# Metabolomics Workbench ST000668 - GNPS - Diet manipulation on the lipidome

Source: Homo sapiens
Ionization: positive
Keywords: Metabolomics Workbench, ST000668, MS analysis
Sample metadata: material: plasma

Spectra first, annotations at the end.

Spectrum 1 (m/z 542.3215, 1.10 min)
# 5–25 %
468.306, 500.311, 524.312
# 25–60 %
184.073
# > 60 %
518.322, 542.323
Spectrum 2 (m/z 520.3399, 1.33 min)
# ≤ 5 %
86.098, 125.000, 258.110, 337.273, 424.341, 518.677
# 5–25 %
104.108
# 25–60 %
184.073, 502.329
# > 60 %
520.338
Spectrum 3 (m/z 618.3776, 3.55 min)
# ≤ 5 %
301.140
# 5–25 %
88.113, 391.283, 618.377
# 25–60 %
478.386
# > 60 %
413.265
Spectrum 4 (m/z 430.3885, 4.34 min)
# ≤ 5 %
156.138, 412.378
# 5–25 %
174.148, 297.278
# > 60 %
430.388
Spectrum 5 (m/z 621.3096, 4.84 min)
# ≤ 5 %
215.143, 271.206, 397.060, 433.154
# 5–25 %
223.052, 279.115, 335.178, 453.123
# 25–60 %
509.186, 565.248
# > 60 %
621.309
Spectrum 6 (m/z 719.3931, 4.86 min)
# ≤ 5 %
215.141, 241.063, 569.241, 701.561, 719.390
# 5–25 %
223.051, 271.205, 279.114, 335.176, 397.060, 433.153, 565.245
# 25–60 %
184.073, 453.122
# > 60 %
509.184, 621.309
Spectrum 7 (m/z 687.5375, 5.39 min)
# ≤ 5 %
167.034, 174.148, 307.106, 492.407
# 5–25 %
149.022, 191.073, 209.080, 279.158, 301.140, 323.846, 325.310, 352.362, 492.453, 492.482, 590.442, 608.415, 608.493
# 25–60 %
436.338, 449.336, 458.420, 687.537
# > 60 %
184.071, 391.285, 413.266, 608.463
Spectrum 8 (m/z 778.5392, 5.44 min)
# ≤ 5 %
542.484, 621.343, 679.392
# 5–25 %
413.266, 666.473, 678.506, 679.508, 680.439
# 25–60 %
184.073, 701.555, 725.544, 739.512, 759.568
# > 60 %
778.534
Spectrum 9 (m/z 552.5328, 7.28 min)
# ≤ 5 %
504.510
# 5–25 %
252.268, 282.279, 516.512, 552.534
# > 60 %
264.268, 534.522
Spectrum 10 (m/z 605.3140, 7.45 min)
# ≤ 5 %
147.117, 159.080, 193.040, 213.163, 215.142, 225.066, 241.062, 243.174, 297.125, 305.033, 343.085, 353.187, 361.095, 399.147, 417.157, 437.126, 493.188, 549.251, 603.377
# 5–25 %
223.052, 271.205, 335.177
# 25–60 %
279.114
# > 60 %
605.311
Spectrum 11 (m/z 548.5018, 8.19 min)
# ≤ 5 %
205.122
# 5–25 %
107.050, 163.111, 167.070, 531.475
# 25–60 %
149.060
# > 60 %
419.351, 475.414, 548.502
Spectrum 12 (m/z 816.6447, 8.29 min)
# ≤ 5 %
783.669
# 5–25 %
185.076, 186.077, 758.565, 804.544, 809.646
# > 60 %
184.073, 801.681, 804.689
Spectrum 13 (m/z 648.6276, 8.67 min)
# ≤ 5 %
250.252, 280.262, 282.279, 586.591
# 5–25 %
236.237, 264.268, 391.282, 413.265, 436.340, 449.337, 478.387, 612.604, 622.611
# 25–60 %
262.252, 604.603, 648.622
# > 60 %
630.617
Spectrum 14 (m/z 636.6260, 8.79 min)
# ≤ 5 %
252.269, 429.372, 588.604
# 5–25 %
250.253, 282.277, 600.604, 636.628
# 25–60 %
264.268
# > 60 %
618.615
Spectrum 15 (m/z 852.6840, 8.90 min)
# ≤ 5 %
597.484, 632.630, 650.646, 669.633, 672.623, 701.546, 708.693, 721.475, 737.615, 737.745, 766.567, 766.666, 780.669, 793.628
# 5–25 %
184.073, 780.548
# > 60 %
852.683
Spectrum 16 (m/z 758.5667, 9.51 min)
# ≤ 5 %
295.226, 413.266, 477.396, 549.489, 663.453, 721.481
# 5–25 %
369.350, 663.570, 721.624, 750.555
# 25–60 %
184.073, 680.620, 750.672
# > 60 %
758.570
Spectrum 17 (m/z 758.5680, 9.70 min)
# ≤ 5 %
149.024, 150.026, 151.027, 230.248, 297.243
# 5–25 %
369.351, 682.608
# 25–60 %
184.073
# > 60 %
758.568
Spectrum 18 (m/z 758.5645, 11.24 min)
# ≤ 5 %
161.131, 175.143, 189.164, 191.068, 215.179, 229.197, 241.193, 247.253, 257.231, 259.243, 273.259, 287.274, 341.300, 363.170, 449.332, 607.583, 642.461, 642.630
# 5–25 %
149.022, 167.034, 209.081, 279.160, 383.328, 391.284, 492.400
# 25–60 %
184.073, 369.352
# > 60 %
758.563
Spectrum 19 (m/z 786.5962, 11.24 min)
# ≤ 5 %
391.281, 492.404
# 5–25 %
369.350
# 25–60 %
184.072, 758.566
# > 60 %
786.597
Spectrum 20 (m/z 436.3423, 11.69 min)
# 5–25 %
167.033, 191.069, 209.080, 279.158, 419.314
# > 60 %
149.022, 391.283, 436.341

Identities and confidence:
1 (542.3215): Level 3: LPC 20:5 | C28H48NO7P | [M+H]+.
Annotated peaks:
- m/z 184.073 C5H15NO4P+
- m/z 500.311 C26H47NO6P+ (loss of C2H2O)
- m/z 524.312 C28H47NO6P+ (loss of H2O)
- m/z 542.323 C28H49NO7P+ (precursor)
2 (520.3399): Lipid: LPC 18:2 (C26H50NO7P, [M+H]+).
Annotated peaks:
- m/z 104.108 C5H14NO+
- m/z 125.000 C2H6O4P+
- m/z 184.073 C5H15NO4P+
- m/z 337.273 C21H37O3+
- m/z 424.341 C25H46NO4+ (loss of CH5O3P)
- m/z 502.329 C26H49NO6P+ (loss of H2O)
- m/z 520.338 C26H51NO7P+ (precursor)
3 (618.3776): Unassigned.
4 (430.3885): Ion C25H52NO4+, likely [M+H]+ of C25H51NO4; structure open. Likely class: Fatty Acyls.
Possible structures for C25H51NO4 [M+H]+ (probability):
- CCCCCCCCCCCCCCCC(=O)OC(C)CN(CC(C)O)CC(C)O (in silico), p=0.17
- other, p=0.83
Annotated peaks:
- m/z 156.138 C9H18NO+
- m/z 174.148 C9H20NO2+
- m/z 297.278 C19H37O2+
- m/z 412.378 C25H50NO3+ (loss of H2O)
- m/z 430.388 C25H52NO4+ (precursor)
5 (621.3096): Ion C33H51O7P2+, likely [M+H]+ of C33H50O7P2; structure open. Likely class: Benzene and substituted derivatives.
Possible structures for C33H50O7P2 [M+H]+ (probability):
- CC(C)(C)c1ccc(OP2OCC3(CO2)COP(=O)(Oc2ccc(C(C)(C)C)cc2C(C)(C)C)OC3)c(C(C)(C)C)c1, p=0.30
- CC(C)(C)c1ccc(OP2(=O)OCC3(CO2)COP(=O)(c2ccc(C(C)(C)C)cc2C(C)(C)C)OC3)c(C(C)(C)C)c1 (in silico), p=0.04
- other, p=0.66
Annotated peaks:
- m/z 215.143 C15H19O+
- m/z 223.052 C11H12O3P+
- m/z 271.206 C19H27O+
- m/z 397.060 C17H19O7P2+
- m/z 433.154 C19H31O7P2+
- m/z 453.123 C21H27O7P2+
- m/z 509.186 C25H35O7P2+
- m/z 565.248 C29H43O7P2+ (loss of C4H8)
- m/z 621.309 C33H51O7P2+ (precursor)
6 (719.3931): No annotation.
7 (687.5375): Fragments are those of a sphingomyelin. Mass fits SM 33:2;O2, C38H75N2O6P, as [M+H]+. Sum composition; the individual chains are not resolved.
Annotated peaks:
- m/z 149.022 C8H5O3+
- m/z 174.148 C9H20NO2+
- m/z 325.310 C21H41O2+
- m/z 449.336 C24H50O5P+
- m/z 608.463 C35H65N2O4P+•
- m/z 608.493 C37H69O4P+•
- m/z 687.537 C38H76N2O6P+ (precursor)
8 (778.5392): [M+H]+ of PC 36:6, C44H76NO8P (rule-based lipid annotation).
Annotated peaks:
- m/z 184.073 C5H15NO4P+
- m/z 739.512 C41H74NO8P+•
- m/z 778.534 C44H77NO8P+ (precursor)
9 (552.5328): Fragments are those of a ceramide. Mass fits Cer 18:1;O2/17:0, C35H69NO3, as [M+H]+.
Annotated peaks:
- m/z 252.268 C17H34N+
- m/z 264.268 C18H34N+
- m/z 282.279 C18H36NO+
- m/z 516.512 C35H66NO+ (loss of 2 H2O)
- m/z 534.522 C35H68NO2+ (loss of H2O)
- m/z 552.534 C35H70NO3+ (precursor)
10 (605.3140): Level 3: C33H50O6P2 | [M+H]+ | Bis (2,4-di-tert-butylphenyl) pentaerythritol diphosphite or isomer | CC(C)(C)c1ccc(OP2OCC3(CO2)COP(Oc2ccc(C(C)(C)C)cc2C(C)(C)C)OC3)c(C(C)(C)C)c1.
Annotated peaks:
- m/z 159.080 C11H11O+
- m/z 213.163 C16H21+
- m/z 215.142 C15H19O+
- m/z 223.052 C11H12O3P+
- m/z 243.174 C17H23O+
- m/z 271.205 C19H27O+
- m/z 279.114 C15H20O3P+
- m/z 605.311 C33H51O6P2+ (precursor)
11 (548.5018): The ion is C35H66NO3+. Likely class: Fatty Acyls.
Annotated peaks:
- m/z 107.050 C7H7O+
- m/z 149.060 C9H9O2+
- m/z 163.111 C11H15O+
- m/z 167.070 C9H11O3+
- m/z 419.351 C27H47O3+
- m/z 475.414 C31H55O3+ (loss of C4H11N)
- m/z 531.475 C35H63O3+ (loss of NH3)
- m/z 548.502 C35H66NO3+ (precursor)
12 (816.6447): phosphatidylcholine; PC 38:1; C46H90NO8P; [M+H]+.
Annotated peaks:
- m/z 184.073 C5H15NO4P+
- m/z 758.565 C42H81NO8P+ (loss of C4H10)
13 (648.6276): The ion is C42H82NO3+. Likely class: Sphingolipids.
Annotated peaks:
- m/z 236.237 C16H30N+
- m/z 262.252 C18H32N+
- m/z 264.268 C18H34N+
- m/z 586.591 C40H76NO+ (loss of C2H6O2)
- m/z 604.603 C40H78NO2+ (loss of C2H4O)
- m/z 612.604 C42H78NO+ (loss of 2 H2O)
- m/z 622.611 C40H80NO3+ (loss of C2H2)
- m/z 630.617 C42H80NO2+ (loss of H2O)
- m/z 648.622 C42H82NO3+ (precursor)
14 (636.6260): Fragments are those of a ceramide. Mass fits Cer 41:1;O2, C41H81NO3, as [M+H]+. Only the total of carbons and double bonds is known.
Annotated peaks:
- m/z 250.253 C17H32N+
- m/z 264.268 C18H34N+
- m/z 282.277 C18H36NO+
- m/z 600.604 C41H78NO+ (loss of 2 H2O)
- m/z 618.615 C41H80NO2+ (loss of H2O)
- m/z 636.628 C41H82NO3+ (precursor)
15 (852.6840): ether phosphatidylcholine; PC O-42:4; C50H94NO7P; [M+H]+.
Annotated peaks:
- m/z 184.073 C5H15NO4P+
- m/z 597.484 C32H70O7P+
- m/z 701.546 C40H78O7P+
- m/z 793.628 C47H88NO6P+•
- m/z 852.683 C50H95NO7P+ (precursor)
16 (758.5667): PC 34:2, C42H80NO8P, [M+H]+; phosphatidylcholine by its class-specific fragments.
Annotated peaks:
- m/z 184.073 C5H15NO4P+
- m/z 295.226 C18H31O3+
- m/z 369.350 C27H45+
- m/z 549.489 C35H65O4+
- m/z 758.570 C42H81NO8P+ (precursor)
17 (758.5680): [M+H]+ of PC 34:2, C42H80NO8P (rule-based lipid annotation).
Annotated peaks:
- m/z 184.073 C5H15NO4P+
- m/z 297.243 C18H33O3+
- m/z 369.351 C27H45+
- m/z 758.568 C42H81NO8P+ (precursor)
18 (758.5645): PC 34:2, C42H80NO8P, [M+H]+; phosphatidylcholine by its class-specific fragments. May be an in-source fragment of 19.
Annotated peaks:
- m/z 149.022 C8H5O3+
- m/z 161.131 C12H17+
- m/z 167.034 C8H7O4+
- m/z 184.073 C5H15NO4P+
- m/z 189.164 C14H21+
- m/z 209.081 C11H13O4+
- m/z 215.179 C16H23+
- m/z 259.243 C19H31+
- m/z 273.259 C20H33+
- m/z 279.160 C16H23O4+
- m/z 287.274 C21H35+
- m/z 363.170 C20H28O4P+
- m/z 369.352 C27H45+
- m/z 383.328 C27H43O+
- m/z 391.284 C24H39O4+
- m/z 758.563 C42H81NO8P+ (precursor)
19 (786.5962): phosphatidylcholine; PC 36:2; C44H84NO8P; [M+H]+.
Annotated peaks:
- m/z 184.072 C5H15NO4P+
- m/z 369.350 C27H45+
- m/z 391.281 C24H39O4+
- m/z 492.404 C30H54NO4+
- m/z 758.566 C42H81NO8P+ (loss of C2H4)
- m/z 786.597 C44H85NO8P+ (precursor)
20 (436.3423): Ion C26H46NO4+, likely [M+NH4]+ of C26H42O4; structure open. Likely class: Benzene and substituted derivatives.
Annotated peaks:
- m/z 149.022 C8H5O3+
- m/z 167.033 C8H7O4+
- m/z 191.069 C11H11O3+
- m/z 209.080 C11H13O4+
- m/z 279.158 C16H23O4+
- m/z 391.283 C24H39O4+ (loss of C2H7N)
- m/z 419.314 C26H43O4+ (loss of NH3)
- m/z 436.341 C26H46NO4+ (precursor)
